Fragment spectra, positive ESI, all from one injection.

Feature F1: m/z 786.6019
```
86.098 = 1
125.000 = 3 C2H6O4P+
184.073 = 40 C5H15NO4P+
184.958 = 1
502.328 = 1
524.370 = 2 C26H55NO7P+
603.533 = 1
784.066 = 5
786.598 = 100 precursor
```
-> Lipid: PC 36:2 (C44H84NO8P, [M+H]+). Elutes at 420 s.

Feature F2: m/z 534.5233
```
252.268 = 11 C17H34N+
264.268 = 100 C18H34N+
270.279 = 2
282.279 = 17 C18H36NO+
504.512 = 4 C34H66NO+ loss of CH2O
516.513 = 13 C35H66NO+ loss of H2O
532.806 = 1
534.524 = 80 precursor
```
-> The ion is C35H68NO2+. Class: Sphingolipids. Estimated probability 1.00. Elutes at 425 s.

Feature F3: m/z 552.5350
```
252.268 = 13 C17H34N+
264.268 = 100 C18H34N+
270.278 = 3
282.279 = 19 C18H36NO+
504.513 = 5 C34H66NO+ loss of CH4O2
516.513 = 17 C35H66NO+ loss of 2 H2O
532.806 = 1
534.523 = 80 C35H68NO2+ loss of H2O
552.534 = 19 precursor
```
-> [M+H]+ of Cer 18:1;O2/17:0, C35H69NO3 (rule-based lipid annotation). Elutes at 428 s.

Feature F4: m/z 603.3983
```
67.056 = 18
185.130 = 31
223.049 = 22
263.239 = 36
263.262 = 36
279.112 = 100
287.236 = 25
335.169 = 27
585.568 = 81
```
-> No annotation. Elutes at 440 s.

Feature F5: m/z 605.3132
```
159.080 = 1 C11H11O+
193.040 = 1
213.163 = 1 C16H21+
215.142 = 3 C15H19O+
223.051 = 6 C11H12O3P+
241.062 = 1
243.174 = 1 C17H23O+
271.206 = 8 C19H27O+
279.115 = 20
297.125 = 3
335.177 = 16 C19H28O3P+
343.086 = 2
361.097 = 1
417.160 = 1
437.127 = 1
493.190 = 3
549.253 = 4
605.316 = 100 precursor
```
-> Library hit: Bis (2,4-di-tert-butylphenyl) pentaerythritol diphosphite; C33H50O6P2; [M+H]+; CC(C)(C)c1ccc(OP2OCC3(CO2)COP(Oc2ccc(C(C)(C)C)cc2C(C)(C)C)OC3)c(C(C)(C)C)c1. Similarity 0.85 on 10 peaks. Elutes at 445 s.

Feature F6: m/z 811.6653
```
124.999 = 2
146.981 = 4
184.073 = 100 C5H15NO4P+
185.076 = 2
606.554 = 6 C35H77NO4P+
627.532 = 3
628.536 = 19
751.525 = 3
752.528 = 29
793.656 = 3
809.028 = 4
```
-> Lipid SM 42:3;O2 (C47H91N2O6P, [M+H]+); chains and positions are not fixed. Estimated probability 0.96. Elutes at 447 s.

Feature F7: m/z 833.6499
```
184.073 = 2
628.535 = 1
628.600 = 1
650.518 = 2
650.585 = 14
774.514 = 2
774.577 = 22 C44H82NNaO6P+ loss of C3H9N
833.650 = 100 precursor
```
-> Lipid SM 42:3;O2 (C47H91N2O6P, [M+Na]+); chains and positions are not fixed. Estimated probability 0.96. Elutes at 447 s.

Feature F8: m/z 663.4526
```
327.078 = 2
383.141 = 5 C22H24O4P+
439.203 = 16 C26H32O4P+
495.266 = 51 C30H40O4P+
551.328 = 51 C34H48O4P+
607.391 = 60 C38H56O4P+ loss of C4H8
661.319 = 1
663.453 = 100 precursor
```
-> [M+H]+, C42H63O4P, CC(C)(C)c1ccc(OP(=O)(Oc2ccc(C(C)(C)C)cc2C(C)(C)C)Oc2ccc(C(C)(C)C)cc2C(C)(C)C)c(C(C)(C)C)c1, Tris(2,4-di-tert-butylphenyl)phosphate [level 2]. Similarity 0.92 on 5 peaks. Elutes at 457 s.

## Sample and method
Organism: Ovis aries
Study design: Pregnant sheep were exposed to three doses of bisphenol A (BPA) during gestation, and plasma lipid profiles were compared with untreated controls. The aim is to test whether gestational BPA exposure alters circulating free fatty acids and causes dyslipidemia.
Sample: dose: medium; treatment: gestational BPA; material: plasma
Dataset: Metabolomics Workbench ST000686 - GNPS - Lipodomics and Gestational bisphenol A (BPA) exposure
Tags: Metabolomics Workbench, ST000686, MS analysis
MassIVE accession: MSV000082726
